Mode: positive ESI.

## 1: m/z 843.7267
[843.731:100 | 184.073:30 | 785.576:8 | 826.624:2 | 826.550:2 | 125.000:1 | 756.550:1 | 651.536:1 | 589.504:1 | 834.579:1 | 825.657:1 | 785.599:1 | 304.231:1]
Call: Fragments are those of a sphingomyelin. Mass fits SM 44:1;O2, C49H99N2O6P, as [M+H]+. Only the total of carbons and double bonds is known. Retention 536 s.
Peak assignments: 843.731 = C49H100N2O6P+ precursor; 184.073 = C5H15NO4P+; 125.000 = C2H6O4P+

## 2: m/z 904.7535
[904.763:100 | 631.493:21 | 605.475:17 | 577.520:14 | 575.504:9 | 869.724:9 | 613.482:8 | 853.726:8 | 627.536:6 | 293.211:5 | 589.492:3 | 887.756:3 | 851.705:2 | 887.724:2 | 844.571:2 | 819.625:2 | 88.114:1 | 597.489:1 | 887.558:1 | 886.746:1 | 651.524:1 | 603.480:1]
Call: Best ion formula, uncertain: C55H102NO8+. Retention 539 s.
Peak assignments: 904.763 = C55H102NO8+ precursor; 887.756 = C55H101NO7+•; 886.746 = C55H100NO7+ loss of H2O; 869.724 = C55H97O7+ loss of H2O + NH3; 631.493 = C39H67O6+; 627.536 = C41H71O4+; 605.475 = C37H65O6+; 577.520 = C37H69O4+; 575.504 = C37H67O4+; 293.211 = C18H29O3+

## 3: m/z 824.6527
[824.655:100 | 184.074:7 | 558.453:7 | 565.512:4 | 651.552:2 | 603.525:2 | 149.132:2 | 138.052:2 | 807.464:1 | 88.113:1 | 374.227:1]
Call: [M+H]+ of PC O-40:4, C48H90NO7P (rule-based lipid annotation). Retention 540 s.
Peak assignments: 824.655 = C48H91NO7P+ precursor; 651.552 = C40H76O4P+ loss of C8H15NO3; 558.453 = C35H60NO4+; 184.074 = C5H15NO4P+; 149.132 = C11H17+; 88.113 = C5H14N+

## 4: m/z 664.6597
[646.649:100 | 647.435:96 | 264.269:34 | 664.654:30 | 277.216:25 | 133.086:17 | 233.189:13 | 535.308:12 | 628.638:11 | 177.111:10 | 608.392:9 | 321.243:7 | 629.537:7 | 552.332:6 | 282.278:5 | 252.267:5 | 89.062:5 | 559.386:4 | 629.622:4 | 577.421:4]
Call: Lipid: Cer 18:1;O2/25:0 (C43H85NO3, [M+H]+). Double-bond positions are not determined. Retention 543 s.
Peak assignments: 664.654 = C43H86NO3+ precursor; 646.649 = C43H84NO2+ loss of H2O; 629.622 = C43H81O2+ loss of H2O + NH3; 628.638 = C43H82NO+ loss of 2 H2O; 282.278 = C18H36NO+; 277.216 = C18H29O2+; 264.269 = C18H34N+; 233.189 = C16H25O+

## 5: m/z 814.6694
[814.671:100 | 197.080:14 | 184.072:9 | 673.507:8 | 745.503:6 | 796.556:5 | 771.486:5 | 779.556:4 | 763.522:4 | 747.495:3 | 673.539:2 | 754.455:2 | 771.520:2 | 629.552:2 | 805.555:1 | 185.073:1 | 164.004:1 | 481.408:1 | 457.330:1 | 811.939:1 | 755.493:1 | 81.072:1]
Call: Level 4: C47H93NO7P+. Retention 544 s.
Peak assignments: 814.671 = C47H93NO7P+ precursor; 457.330 = C22H50O7P+; 197.080 = C10H13O4+; 184.072 = C9H12O4+•

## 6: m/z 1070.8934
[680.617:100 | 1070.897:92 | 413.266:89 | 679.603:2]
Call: No annotation. Retention 555 s.

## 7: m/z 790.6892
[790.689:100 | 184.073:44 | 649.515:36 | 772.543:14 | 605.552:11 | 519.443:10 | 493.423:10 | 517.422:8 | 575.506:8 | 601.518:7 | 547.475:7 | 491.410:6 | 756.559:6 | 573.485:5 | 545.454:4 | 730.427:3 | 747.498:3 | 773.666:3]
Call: Lipid: TG 46:3 (C49H88O6, [M+NH4]+). Retention 579 s.
Peak assignments: 790.689 = C49H92NO6+ precursor; 773.666 = C49H89O6+ loss of NH3; 605.552 = C39H73O4+ loss of C10H19NO2; 601.518 = C39H69O4+ loss of C10H23NO2; 575.506 = C37H67O4+; 573.485 = C37H65O4+; 547.475 = C35H63O4+; 545.454 = C35H61O4+; 519.443 = C33H59O4+; 517.422 = C33H57O4+; 493.423 = C31H57O4+; 491.410 = C31H55O4+

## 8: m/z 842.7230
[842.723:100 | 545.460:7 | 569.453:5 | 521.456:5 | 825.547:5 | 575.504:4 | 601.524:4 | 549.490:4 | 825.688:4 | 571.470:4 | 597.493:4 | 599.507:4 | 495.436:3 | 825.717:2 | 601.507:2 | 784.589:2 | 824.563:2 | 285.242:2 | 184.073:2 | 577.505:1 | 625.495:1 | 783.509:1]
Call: Composition C53H96NO6+; not identified further. Estimated probability 0.99. Retention 588 s.
Peak assignments: 842.723 = C53H96NO6+ precursor; 825.717 = C53H95NO5+•; 601.507 = C38H67NO4+•; 599.507 = C39H67O4+; 577.505 = C36H67NO4+•; 575.504 = C37H67O4+; 571.470 = C37H63O4+; 549.490 = C35H65O4+; 545.460 = C35H61O4+; 521.456 = C33H61O4+; 285.242 = C17H33O3+; 184.073 = C9H12O4+•

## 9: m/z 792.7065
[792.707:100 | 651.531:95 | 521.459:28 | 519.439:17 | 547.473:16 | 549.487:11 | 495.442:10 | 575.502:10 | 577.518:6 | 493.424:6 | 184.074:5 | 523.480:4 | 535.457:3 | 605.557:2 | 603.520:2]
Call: Level 3: TG 46:2 | C49H90O6 | [M+NH4]+. Retention 593 s.
Peak assignments: 792.707 = C49H94NO6+ precursor; 577.518 = C37H69O4+; 575.502 = C37H67O4+; 549.487 = C35H65O4+; 547.473 = C35H63O4+; 521.459 = C33H61O4+; 519.439 = C33H59O4+; 495.442 = C31H59O4+; 493.424 = C31H57O4+

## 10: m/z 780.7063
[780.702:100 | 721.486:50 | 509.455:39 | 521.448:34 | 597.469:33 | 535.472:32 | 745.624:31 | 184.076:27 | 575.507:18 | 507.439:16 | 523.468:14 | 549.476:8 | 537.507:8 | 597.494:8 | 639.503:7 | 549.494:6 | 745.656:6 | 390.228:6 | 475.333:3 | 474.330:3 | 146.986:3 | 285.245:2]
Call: Formula only (level 4): ion C48H94NO6+; adduct uncertain. Retention 594 s.
Peak assignments: 780.702 = C48H94NO6+ precursor; 549.476 = C34H63NO4+•; 535.472 = C34H63O4+; 509.455 = C32H61O4+; 507.439 = C32H59O4+; 184.076 = C12H10NO+

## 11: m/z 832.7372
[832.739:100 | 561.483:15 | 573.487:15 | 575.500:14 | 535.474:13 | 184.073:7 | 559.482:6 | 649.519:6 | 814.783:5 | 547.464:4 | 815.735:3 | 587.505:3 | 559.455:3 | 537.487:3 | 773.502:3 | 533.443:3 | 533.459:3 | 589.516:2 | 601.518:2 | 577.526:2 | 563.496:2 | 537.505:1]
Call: Level 4: C52H98NO6+. Retention 603 s.
Peak assignments: 832.739 = C52H98NO6+ precursor; 815.735 = C52H97NO5+•; 601.518 = C39H69O4+; 589.516 = C38H69O4+; 587.505 = C38H67O4+; 573.487 = C37H65O4+; 537.487 = C34H65O4+; 535.474 = C34H63O4+; 533.459 = C34H61O4+; 533.443 = C33H59NO4+•; 184.073 = C9H12O4+•

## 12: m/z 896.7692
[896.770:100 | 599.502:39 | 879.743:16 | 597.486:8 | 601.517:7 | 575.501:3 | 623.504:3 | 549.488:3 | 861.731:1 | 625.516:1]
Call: triacylglycerol; TG 54:6; C57H98O6; [M+NH4]+. Retention 605 s.
Peak assignments: 896.770 = C57H102NO6+ precursor; 879.743 = C57H99O6+ loss of NH3; 623.504 = C41H67O4+; 601.517 = C39H69O4+; 599.502 = C39H67O4+; 597.486 = C39H65O4+; 575.501 = C37H67O4+; 549.488 = C35H65O4+

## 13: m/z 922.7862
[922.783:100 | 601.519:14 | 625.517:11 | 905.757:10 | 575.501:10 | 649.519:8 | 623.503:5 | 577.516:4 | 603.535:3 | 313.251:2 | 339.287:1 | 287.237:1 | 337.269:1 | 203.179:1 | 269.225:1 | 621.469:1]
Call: [M+NH4]+ of TG 56:7, C59H100O6 (rule-based lipid annotation). Retention 611 s.
Peak assignments: 922.783 = C59H104NO6+ precursor; 905.757 = C59H101O6+ loss of NH3; 649.519 = C43H69O4+; 625.517 = C41H69O4+; 623.503 = C41H67O4+; 603.535 = C39H71O4+; 601.519 = C39H69O4+; 577.516 = C37H69O4+; 575.501 = C37H67O4+; 313.251 = C22H33O+; 287.237 = C20H31O+; 203.179 = C15H23+

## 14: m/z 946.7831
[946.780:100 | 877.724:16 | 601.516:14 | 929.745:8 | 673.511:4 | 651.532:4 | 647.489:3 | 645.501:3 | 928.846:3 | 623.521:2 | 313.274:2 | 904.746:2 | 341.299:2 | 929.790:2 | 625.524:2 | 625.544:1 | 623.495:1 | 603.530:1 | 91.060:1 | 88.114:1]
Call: Composition C61H104NO6+; not identified further. Estimated probability 1.00. Retention 612 s.
Peak assignments: 946.780 = C61H104NO6+ precursor; 877.724 = C57H97O6+ loss of C4H7N; 673.511 = C44H67NO4+•; 651.532 = C43H71O4+; 647.489 = C42H65NO4+•; 645.501 = C39H67NO6+•; 601.516 = C39H69O4+; 313.274 = C19H37O3+

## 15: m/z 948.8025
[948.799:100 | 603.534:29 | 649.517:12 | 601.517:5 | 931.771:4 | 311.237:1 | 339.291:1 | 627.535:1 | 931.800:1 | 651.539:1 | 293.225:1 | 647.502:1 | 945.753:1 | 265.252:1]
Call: triacylglycerol; TG 58:8; C61H102O6; [M+NH4]+. Retention 616 s.
Peak assignments: 948.799 = C61H106NO6+ precursor; 931.771 = C61H103O6+ loss of NH3; 649.517 = C43H69O4+; 627.535 = C41H71O4+; 603.534 = C39H71O4+; 601.517 = C39H69O4+; 339.291 = C21H39O3+; 311.237 = C22H31O+

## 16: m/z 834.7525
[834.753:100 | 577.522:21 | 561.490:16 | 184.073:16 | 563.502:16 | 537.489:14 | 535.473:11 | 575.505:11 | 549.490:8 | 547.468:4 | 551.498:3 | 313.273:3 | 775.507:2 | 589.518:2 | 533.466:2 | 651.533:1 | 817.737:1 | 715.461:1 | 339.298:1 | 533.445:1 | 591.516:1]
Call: triacylglycerol; TG 49:2; C52H96O6; [M+NH4]+. Retention 618 s.
Peak assignments: 834.753 = C52H100NO6+ precursor; 589.518 = C38H69O4+; 577.522 = C37H69O4+; 575.505 = C37H67O4+; 563.502 = C36H67O4+; 561.490 = C36H65O4+; 549.490 = C35H65O4+; 537.489 = C34H65O4+; 535.473 = C34H63O4+; 313.273 = C19H37O3+

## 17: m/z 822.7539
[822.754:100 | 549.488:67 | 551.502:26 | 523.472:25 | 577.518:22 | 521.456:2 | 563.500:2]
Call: triacylglycerol; TG 48:1; C51H96O6; [M+NH4]+. Retention 620 s.
Peak assignments: 822.754 = C51H100NO6+ precursor; 577.518 = C37H69O4+; 551.502 = C35H67O4+; 549.488 = C35H65O4+; 523.472 = C33H63O4+

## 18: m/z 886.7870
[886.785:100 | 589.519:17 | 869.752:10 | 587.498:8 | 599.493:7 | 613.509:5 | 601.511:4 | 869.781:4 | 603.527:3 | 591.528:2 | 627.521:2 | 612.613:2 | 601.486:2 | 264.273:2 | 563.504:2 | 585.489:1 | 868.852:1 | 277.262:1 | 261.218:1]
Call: Composition C56H104NO6+; not identified further. Likely class: Glycerolipids. Estimated probability 0.99. Retention 621 s.
Peak assignments: 886.785 = C56H104NO6+ precursor; 869.781 = C56H103NO5+•; 627.521 = C40H69NO4+•; 613.509 = C39H67NO4+•; 601.486 = C38H65O5+; 599.493 = C38H65NO4+•; 589.519 = C38H69O4+; 585.489 = C38H65O4+; 563.504 = C36H67O4+

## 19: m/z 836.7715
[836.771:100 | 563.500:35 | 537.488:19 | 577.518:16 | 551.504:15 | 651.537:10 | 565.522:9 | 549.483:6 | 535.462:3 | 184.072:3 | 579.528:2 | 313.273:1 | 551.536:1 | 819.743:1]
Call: [M+NH4]+ of TG 49:1, C52H98O6 (rule-based lipid annotation). Retention 628 s.
Peak assignments: 836.771 = C52H102NO6+ precursor; 577.518 = C37H69O4+; 565.522 = C36H69O4+; 563.500 = C36H67O4+; 551.504 = C35H67O4+; 537.488 = C34H65O4+

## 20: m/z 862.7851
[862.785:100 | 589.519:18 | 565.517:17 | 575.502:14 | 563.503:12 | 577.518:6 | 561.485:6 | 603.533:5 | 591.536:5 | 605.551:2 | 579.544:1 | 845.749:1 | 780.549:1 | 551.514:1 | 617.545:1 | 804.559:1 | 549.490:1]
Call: Lipid: TG 51:2 (C54H100O6, [M+NH4]+). Sum composition; the individual chains are not resolved. Retention 632 s.
Peak assignments: 862.785 = C54H104NO6+ precursor; 605.551 = C39H73O4+; 603.533 = C39H71O4+; 591.536 = C38H71O4+; 589.519 = C38H69O4+; 577.518 = C37H69O4+; 575.502 = C37H67O4+; 565.517 = C36H69O4+; 563.503 = C36H67O4+; 561.485 = C36H65O4+

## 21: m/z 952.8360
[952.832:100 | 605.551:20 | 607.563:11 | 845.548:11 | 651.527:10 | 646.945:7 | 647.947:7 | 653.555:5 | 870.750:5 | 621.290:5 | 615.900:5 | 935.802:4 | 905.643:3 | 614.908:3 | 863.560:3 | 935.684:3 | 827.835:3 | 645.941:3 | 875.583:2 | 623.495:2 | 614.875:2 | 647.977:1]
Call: Composition C61H110NO6+; not identified further. Estimated probability 0.97. Retention 639 s.
Peak assignments: 952.832 = C61H110NO6+ precursor; 935.802 = C61H107O6+ loss of NH3; 870.750 = C59H98O4+•; 827.835 = C60H107+ loss of CH3NO6; 651.527 = C42H69NO4+•; 607.563 = C39H75O4+; 605.551 = C39H73O4+

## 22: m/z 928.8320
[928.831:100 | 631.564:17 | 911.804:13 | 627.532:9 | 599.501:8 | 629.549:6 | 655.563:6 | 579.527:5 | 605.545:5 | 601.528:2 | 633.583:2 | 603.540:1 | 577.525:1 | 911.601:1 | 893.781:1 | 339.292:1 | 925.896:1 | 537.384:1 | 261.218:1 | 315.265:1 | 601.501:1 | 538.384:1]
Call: Level 3: TG 56:4 | C59H106O6 | [M+NH4]+. Retention 642 s.
Peak assignments: 928.831 = C59H110NO6+ precursor; 911.804 = C59H107O6+ loss of NH3; 655.563 = C43H75O4+; 633.583 = C41H77O4+; 631.564 = C41H75O4+; 629.549 = C41H73O4+; 627.532 = C41H71O4+; 599.501 = C39H67O4+

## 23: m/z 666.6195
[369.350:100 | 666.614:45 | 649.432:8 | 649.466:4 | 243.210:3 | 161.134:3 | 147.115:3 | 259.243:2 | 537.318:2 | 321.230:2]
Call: Lipid: CE 18:2 (C45H76O2, [M+NH4]+). Retention 646 s.
Peak assignments: 666.614 = C45H80NO2+ precursor; 369.350 = C27H45+

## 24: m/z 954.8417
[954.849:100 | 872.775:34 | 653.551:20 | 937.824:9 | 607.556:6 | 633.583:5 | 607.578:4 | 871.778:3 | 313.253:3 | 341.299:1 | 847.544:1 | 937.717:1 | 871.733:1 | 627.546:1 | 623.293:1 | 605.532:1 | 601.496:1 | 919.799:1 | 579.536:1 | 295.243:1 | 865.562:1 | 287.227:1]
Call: Composition C61H112NO6+; not identified further. Likely class: Glycerolipids. Estimated probability 0.99. Retention 647 s.
Peak assignments: 954.849 = C61H112NO6+ precursor; 937.824 = C61H109O6+ loss of NH3; 872.775 = C55H102NO6+ loss of C6H10; 871.778 = C56H103O6+ loss of C5H9N; 653.551 = C43H73O4+; 633.583 = C41H77O4+; 313.253 = C22H33O+

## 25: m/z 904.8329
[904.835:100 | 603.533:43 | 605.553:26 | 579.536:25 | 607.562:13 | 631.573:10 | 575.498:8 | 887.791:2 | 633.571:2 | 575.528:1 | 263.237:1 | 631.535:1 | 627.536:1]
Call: Composition C57H110NO6+; not identified further. Likely class: Glycerolipids. Estimated probability 1.00. Retention 651 s.
Peak assignments: 904.835 = C57H110NO6+ precursor; 605.553 = C39H73O4+; 603.533 = C39H71O4+; 579.536 = C37H71O4+

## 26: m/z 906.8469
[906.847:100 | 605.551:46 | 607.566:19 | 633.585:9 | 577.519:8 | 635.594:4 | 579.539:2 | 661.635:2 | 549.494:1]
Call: [M+NH4]+ of TG 54:1, C57H108O6 (rule-based lipid annotation). Retention 662 s.
Peak assignments: 906.847 = C57H112NO6+ precursor; 635.594 = C41H79O4+; 633.585 = C41H77O4+; 607.566 = C39H75O4+; 605.551 = C39H73O4+; 577.519 = C37H69O4+

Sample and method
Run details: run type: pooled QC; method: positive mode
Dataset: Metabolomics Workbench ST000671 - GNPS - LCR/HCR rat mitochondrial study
